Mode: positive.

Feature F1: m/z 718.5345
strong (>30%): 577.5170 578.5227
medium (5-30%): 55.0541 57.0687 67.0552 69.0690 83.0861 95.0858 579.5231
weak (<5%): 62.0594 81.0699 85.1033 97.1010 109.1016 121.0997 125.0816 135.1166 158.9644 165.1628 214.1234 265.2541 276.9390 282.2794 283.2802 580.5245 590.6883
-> Fragments are those of a phosphatidylethanolamine. Mass fits PE 34:1, C39H76NO8P, as [M+H]+. Sum composition; the individual chains are not resolved. Retention time: 16.3 min.
Peak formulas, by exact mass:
  577.5170 = C37H69O4+ (C2H8NO4P lost)
  282.2794 = C18H36NO+
  97.1010 = C7H13+
  95.0858 = C7H11+
  83.0861 = C6H11+
  81.0699 = C6H9+
  69.0690 = C5H9+
  67.0552 = C5H7+
  55.0541 = C4H7+

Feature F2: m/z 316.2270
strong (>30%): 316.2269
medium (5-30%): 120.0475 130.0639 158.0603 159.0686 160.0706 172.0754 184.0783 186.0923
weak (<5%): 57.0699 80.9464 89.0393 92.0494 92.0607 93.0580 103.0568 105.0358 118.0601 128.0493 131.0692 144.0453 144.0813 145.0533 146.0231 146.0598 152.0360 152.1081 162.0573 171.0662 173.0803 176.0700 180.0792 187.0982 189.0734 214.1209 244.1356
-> C20H30NO2+; most likely C20H29NO2 as [M+H]+. No structure assigned. Likely class: Quinolines and derivatives. Retention time: 16.6 min.
Peak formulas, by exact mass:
  316.2269 = C20H30NO2+ precursor
  186.0923 = C12H12NO+ (C8H18O lost)
  176.0700 = C10H10NO2+ (C10H20 lost)
  172.0754 = C11H10NO+ (C9H20O lost)
  159.0686 = C10H9NO+•
  158.0603 = C10H8NO+ (C10H22O lost)
  152.1081 = C9H14NO+ (C11H16O lost)
  146.0598 = C9H8NO+ (C11H22O lost)
  144.0813 = C10H10N+ (C10H20O2 lost)
  144.0453 = C9H6NO+ (C11H24O lost)
  128.0493 = C9H6N+ (C11H24O2 lost)
  93.0580 = C6H7N+•
  92.0494 = C6H6N+
  89.0393 = C7H5+
  57.0699 = C4H9+
Structure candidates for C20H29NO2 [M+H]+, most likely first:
  1-hydroxy-2-undecylquinolin-4-one, CCCCCCCCCCCc1cc(=O)c2ccccc2n1O 0.46
  none of these 0.54

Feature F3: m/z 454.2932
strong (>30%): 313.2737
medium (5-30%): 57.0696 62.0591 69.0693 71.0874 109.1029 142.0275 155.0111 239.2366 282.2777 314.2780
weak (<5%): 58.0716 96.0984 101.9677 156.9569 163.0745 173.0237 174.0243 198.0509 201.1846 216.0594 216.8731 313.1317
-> lysophosphatidylethanolamine; LPE 16:0; C21H44NO7P; [M+H]+. Retention time: 16.7 min.
Peak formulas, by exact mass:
  313.2737 = C19H37O3+ (C2H8NO4P lost)
  239.2366 = C16H31O+
  155.0111 = C3H8O5P+
  69.0693 = C5H9+
  62.0591 = C2H8NO+
  57.0696 = C4H9+

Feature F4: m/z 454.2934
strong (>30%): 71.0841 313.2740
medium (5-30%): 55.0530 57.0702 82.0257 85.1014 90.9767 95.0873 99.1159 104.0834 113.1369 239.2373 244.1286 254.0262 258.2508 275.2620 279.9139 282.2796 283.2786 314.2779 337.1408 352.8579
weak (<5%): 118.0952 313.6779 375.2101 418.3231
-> Fragments are those of a lysophosphatidylethanolamine. Mass fits LPE 16:0, C21H44NO7P, as [M+H]+. Branching and the place of the chain on the backbone are not determined. Retention time: 16.3 min.
Peak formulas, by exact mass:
  313.2740 = C19H37O3+ (C2H8NO4P lost)
  282.2796 = C18H36NO+ (C3H9O6P lost)
  239.2373 = C16H31O+
  99.1159 = C7H15+
  85.1014 = C6H13+
  57.0702 = C4H9+

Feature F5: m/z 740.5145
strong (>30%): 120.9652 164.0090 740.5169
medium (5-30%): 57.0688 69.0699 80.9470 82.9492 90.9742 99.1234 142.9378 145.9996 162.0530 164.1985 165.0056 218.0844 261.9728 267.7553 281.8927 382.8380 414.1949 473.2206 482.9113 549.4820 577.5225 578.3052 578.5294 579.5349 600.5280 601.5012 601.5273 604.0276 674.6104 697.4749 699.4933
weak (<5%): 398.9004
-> No annotation. Retention time: 16.2 min.

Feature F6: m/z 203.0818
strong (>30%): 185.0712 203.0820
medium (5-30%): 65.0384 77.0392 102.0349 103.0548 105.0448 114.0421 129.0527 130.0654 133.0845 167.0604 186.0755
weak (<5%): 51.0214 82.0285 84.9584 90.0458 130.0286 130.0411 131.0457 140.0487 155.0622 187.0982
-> Tentative: Vasicinone (C11H10N2O2, [M+H]+), O=c1c2ccccc2nc2n1CCC2O, or a close isomer. Compound class: Organoheterocyclic compounds / Diazanaphthalenes. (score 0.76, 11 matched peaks). Retention time: 16.4 min.
Peak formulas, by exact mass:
  203.0820 = C11H11N2O2+ precursor
  185.0712 = C11H9N2O+ (H2O lost)
  167.0604 = C11H7N2+ (2 H2O lost)
  140.0487 = C10H6N+ (CH5NO2 lost)
  130.0654 = C9H8N+ (C2H3NO2 lost)
  103.0548 = C8H7+ (C3H4N2O2 lost)
  102.0349 = C7H4N+ (C4H7NO2 lost)
  82.0285 = C4H4NO+ (C7H7NO lost)
  77.0392 = C6H5+ (C5H6N2O2 lost)
  65.0384 = C5H5+ (C6H6N2O2 lost)

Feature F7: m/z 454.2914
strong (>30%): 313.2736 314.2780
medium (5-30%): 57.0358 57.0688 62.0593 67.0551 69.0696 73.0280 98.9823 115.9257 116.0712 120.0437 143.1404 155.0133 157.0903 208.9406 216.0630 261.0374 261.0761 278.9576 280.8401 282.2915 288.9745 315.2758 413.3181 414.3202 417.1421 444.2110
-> [M+H]+ of LPE 16:0, C21H44NO7P (rule-based lipid annotation). Retention time: 16.7 min.
Peak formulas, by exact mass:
  313.2736 = C19H37O3+ (C2H8NO4P lost)
  216.0630 = C5H15NO6P+
  120.0437 = C7H6NO+
  116.0712 = C5H10NO2+
  73.0280 = C3H5O2+
  69.0696 = C5H9+
  67.0551 = C5H7+
  62.0593 = C2H8NO+

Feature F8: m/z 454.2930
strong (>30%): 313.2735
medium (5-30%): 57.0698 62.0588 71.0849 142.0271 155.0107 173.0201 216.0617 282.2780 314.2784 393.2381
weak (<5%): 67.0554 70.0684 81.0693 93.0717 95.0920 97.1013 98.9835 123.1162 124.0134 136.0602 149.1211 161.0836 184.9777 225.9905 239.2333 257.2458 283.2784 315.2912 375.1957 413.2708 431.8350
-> Fragments are those of a lysophosphatidylethanolamine. Mass fits LPE 16:0, C21H44NO7P, as [M+H]+. Branching and the place of the chain on the backbone are not determined. Retention time: 16.7 min.
Peak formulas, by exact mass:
  313.2735 = C19H37O3+ (C2H8NO4P lost)
  282.2780 = C18H36NO+ (C3H9O6P lost)
  173.0201 = C3H10O6P+
  155.0107 = C3H8O5P+
  142.0271 = C2H9NO4P+
  98.9835 = H4O4P+
  71.0849 = C5H11+
  57.0698 = C4H9+

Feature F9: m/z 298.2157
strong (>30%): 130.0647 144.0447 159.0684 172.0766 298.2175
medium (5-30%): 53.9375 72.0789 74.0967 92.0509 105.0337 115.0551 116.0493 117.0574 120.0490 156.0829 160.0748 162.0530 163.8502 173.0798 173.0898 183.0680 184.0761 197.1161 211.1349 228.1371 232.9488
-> C20H28NO+; most likely C20H27NO as [M+H]+. No structure assigned. Likely class: Quinolines and derivatives. Retention time: 15.9 min.
Peak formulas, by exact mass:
  298.2175 = C20H28NO+ precursor
  184.0761 = C12H10NO+ (C8H18 lost)
  172.0766 = C11H10NO+ (C9H18 lost)
  159.0684 = C10H9NO+•
  144.0447 = C9H6NO+ (C11H22 lost)
  130.0647 = C9H8N+ (C11H20O lost)
  117.0574 = C8H7N+•
  116.0493 = C8H6N+ (C12H22O lost)
  115.0551 = C9H7+ (C11H21NO lost)
  105.0337 = C7H5O+ (C13H23N lost)
  74.0967 = C4H12N+
Structure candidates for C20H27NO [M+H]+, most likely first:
  2-[(Z)-undec-4-enyl]-1H-quinolin-4-one, CCCCCCC=CCCCc1cc(=O)c2ccccc2[nH]1 0.22
  none of these 0.78

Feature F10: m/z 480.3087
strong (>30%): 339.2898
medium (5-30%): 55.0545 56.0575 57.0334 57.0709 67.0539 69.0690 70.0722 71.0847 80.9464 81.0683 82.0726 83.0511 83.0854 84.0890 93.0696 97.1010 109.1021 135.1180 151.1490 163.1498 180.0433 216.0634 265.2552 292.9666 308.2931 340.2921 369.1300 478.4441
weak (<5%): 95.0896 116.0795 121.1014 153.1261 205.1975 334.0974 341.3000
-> LPE 18:1, C23H46NO7P, [M+H]+; lysophosphatidylethanolamine by its class-specific fragments. Retention time: 16.7 min.
Peak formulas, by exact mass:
  339.2898 = C21H39O3+ (C2H8NO4P lost)
  216.0634 = C5H15NO6P+
  151.1490 = C11H19+
  121.1014 = C9H13+
  109.1021 = C8H13+
  97.1010 = C7H13+
  93.0696 = C7H9+
  83.0854 = C6H11+
  71.0847 = C5H11+
  69.0690 = C5H9+
  67.0539 = C5H7+
  57.0709 = C4H9+
  57.0334 = C3H5O+
  55.0545 = C4H7+

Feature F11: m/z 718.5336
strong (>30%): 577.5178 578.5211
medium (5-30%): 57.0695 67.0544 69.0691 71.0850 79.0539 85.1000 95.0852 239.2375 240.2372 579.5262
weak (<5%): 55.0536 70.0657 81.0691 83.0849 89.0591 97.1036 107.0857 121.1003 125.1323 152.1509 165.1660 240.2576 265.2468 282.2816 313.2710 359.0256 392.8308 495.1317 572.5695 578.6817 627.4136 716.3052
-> [M+H]+ of PE 34:1, C39H76NO8P (rule-based lipid annotation). Retention time: 16.1 min.
Peak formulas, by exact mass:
  577.5178 = C37H69O4+ (C2H8NO4P lost)
  239.2375 = C16H31O+
  95.0852 = C7H11+
  79.0539 = C6H7+
  71.0850 = C5H11+
  69.0691 = C5H9+
  67.0544 = C5H7+
  57.0695 = C4H9+
  55.0536 = C4H7+

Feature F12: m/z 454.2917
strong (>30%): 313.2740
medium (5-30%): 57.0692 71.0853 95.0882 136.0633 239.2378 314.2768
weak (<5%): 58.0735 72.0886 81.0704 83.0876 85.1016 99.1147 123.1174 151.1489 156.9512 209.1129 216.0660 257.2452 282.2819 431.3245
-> Level 3: LPE 16:0 | C21H44NO7P | [M+H]+. Retention time: 16.3 min.
Peak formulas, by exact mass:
  313.2740 = C19H37O3+ (C2H8NO4P lost)
  239.2378 = C16H31O+
  85.1016 = C6H13+
  81.0704 = C6H9+
  71.0853 = C5H11+
  57.0692 = C4H9+

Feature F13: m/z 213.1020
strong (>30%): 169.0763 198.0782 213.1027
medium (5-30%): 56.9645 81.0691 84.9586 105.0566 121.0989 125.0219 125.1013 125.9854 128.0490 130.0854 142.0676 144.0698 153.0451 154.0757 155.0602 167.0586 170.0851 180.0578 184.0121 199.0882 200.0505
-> C13H13N2O+; most likely C13H12N2O as [M+H]+. No structure assigned. Retention time: 16.1 min.
Peak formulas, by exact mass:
  213.1027 = C13H13N2O+ precursor
  198.0782 = C12H10N2O+•
  180.0578 = C13H8O+•
  169.0763 = C11H9N2+ (C2H4O lost)
  155.0602 = C10H7N2+ (C3H6O lost)
  128.0490 = C9H6N+ (C4H7NO lost)
  105.0566 = C7H7N+•
  81.0691 = C6H9+ (C7H4N2O lost)
Structure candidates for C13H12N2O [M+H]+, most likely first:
  6-Methoxyharman, COc1ccc2[nH]c3c(C)nccc3c2c1 0.28
  7-methoxy-1-methyl-2H-pyrido[3,4-b]indole, COc1ccc2c3cc[nH]c(C)c-3nc2c1 0.14
  Harmine, COc1ccc2c(c1)[nH]c1c(C)nccc12 0.10
  COc1ccc2nc3c(C)[nH]ccc-3c2c1 (in silico) 0.03
  7-methoxy-1-methyl-5H-pyrido[4,3-b]indole, COc1ccc2c(c1)[nH]c1ccnc(C)c12 0.03
  none of these 0.42

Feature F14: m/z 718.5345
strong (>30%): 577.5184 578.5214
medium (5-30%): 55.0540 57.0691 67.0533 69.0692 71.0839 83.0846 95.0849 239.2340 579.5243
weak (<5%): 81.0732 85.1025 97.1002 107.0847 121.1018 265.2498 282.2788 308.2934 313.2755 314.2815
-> phosphatidylethanolamine; PE 34:1; C39H76NO8P; [M+H]+. Retention time: 16.5 min.
Peak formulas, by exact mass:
  577.5184 = C37H69O4+ (C2H8NO4P lost)
  95.0849 = C7H11+
  83.0846 = C6H11+
  69.0692 = C5H9+
  67.0533 = C5H7+
  57.0691 = C4H9+
  55.0540 = C4H7+

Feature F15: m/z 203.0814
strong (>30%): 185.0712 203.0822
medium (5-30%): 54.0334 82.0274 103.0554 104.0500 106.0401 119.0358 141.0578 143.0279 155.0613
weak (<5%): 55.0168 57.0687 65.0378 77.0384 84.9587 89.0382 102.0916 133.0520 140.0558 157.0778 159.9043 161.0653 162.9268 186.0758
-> C11H11N2O2+; most likely C11H10N2O2 as [M+H]+. No structure assigned. Retention time: 16.5 min.
Peak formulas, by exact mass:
  203.0822 = C11H11N2O2+ precursor
  185.0712 = C11H9N2O+ (H2O lost)
  155.0613 = C10H7N2+ (CH4O2 lost)
  119.0358 = C7H5NO+•
  104.0500 = C7H6N+ (C4H5NO2 lost)
  89.0382 = C7H5+ (C4H6N2O2 lost)
  77.0384 = C6H5+ (C5H6N2O2 lost)
  65.0378 = C5H5+ (C6H6N2O2 lost)
  54.0334 = C3H4N+ (C8H7NO2 lost)
Structure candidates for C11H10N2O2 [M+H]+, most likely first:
  Vasicinone, O=c1c2ccccc2nc2n1CCC2O 0.29
  none of these 0.71

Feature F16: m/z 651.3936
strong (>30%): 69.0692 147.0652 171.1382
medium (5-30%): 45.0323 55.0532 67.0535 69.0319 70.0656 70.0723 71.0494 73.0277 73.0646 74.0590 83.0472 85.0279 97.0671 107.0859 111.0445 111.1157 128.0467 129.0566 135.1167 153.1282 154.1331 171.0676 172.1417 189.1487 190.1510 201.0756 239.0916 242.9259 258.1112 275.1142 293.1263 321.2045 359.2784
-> C32H59O13+; most likely C32H58O13 as [M+H]+. No structure assigned. Retention time: 16.2 min.
Peak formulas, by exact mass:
  359.2784 = C20H39O5+
  239.0916 = C12H15O5+
  201.0756 = C9H13O5+
  189.1487 = C10H21O3+
  171.1382 = C10H19O2+
  153.1282 = C10H17O+
  147.0652 = C6H11O4+
  135.1167 = C10H15+
  111.0445 = C6H7O2+
  107.0859 = C8H11+
  85.0279 = C4H5O2+
  73.0646 = C4H9O+
  73.0277 = C3H5O2+
  71.0494 = C4H7O+
  69.0692 = C5H9+
  67.0535 = C5H7+
Structure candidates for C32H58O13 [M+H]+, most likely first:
  Rha-Rha-C10-C10, CCCCCCCC(CC(=O)O)OC(=O)CC(CCCCCCC)OC1OC(C)C(O)C(O)C1OC1OC(C)C(O)C(O)C1O 0.35
  CCCCCCCC(CC(=O)O)OC(=O)CC(CCCCCCC)OC1OC(C)C(O)C(OC2OC(C)C(O)C(O)C2O)C1O 0.09
  none of these 0.56

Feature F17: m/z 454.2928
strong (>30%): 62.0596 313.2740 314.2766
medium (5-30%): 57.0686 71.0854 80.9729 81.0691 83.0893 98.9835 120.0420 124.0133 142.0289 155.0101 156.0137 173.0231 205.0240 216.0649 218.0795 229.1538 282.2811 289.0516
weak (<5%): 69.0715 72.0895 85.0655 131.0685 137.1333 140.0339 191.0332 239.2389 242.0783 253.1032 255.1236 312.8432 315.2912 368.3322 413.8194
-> lysophosphatidylethanolamine; LPE 16:0; C21H44NO7P; [M+H]+. Branching and the place of the chain on the backbone are not determined. Retention time: 16.7 min.
Peak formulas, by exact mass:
  315.2912 = C19H39O3+ (C2H6NO4P lost)
  313.2740 = C19H37O3+ (C2H8NO4P lost)
  218.0795 = C5H17NO6P+
  155.0101 = C3H8O5P+
  137.1333 = C10H17+
  98.9835 = H4O4P+
  85.0655 = C5H9O+
  81.0691 = C6H9+
  80.9729 = H2O3P+
  71.0854 = C5H11+
  62.0596 = C2H8NO+

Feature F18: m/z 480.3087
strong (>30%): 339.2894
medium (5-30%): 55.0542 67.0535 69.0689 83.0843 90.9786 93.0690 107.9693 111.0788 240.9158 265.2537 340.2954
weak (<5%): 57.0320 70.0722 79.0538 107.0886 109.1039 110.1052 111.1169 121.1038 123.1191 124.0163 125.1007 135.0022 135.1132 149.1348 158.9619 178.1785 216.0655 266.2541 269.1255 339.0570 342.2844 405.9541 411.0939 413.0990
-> [M+H]+ of LPE 18:1, C23H46NO7P (rule-based lipid annotation). Retention time: 16.7 min.
Peak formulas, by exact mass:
  339.2894 = C21H39O3+ (C2H8NO4P lost)
  265.2537 = C18H33O+
  93.0690 = C7H9+
  79.0538 = C6H7+
  69.0689 = C5H9+
  67.0535 = C5H7+
  55.0542 = C4H7+

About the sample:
Organism: Pseudomonas aeruginosa
Instrument: timsTOF Pro
Medium: LB medium
Strain: isolate CH2860
Method: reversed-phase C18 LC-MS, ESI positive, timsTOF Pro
Extract: methanol
Material: bacterial cell pellet
Time: grown to OD600 about 2
Project: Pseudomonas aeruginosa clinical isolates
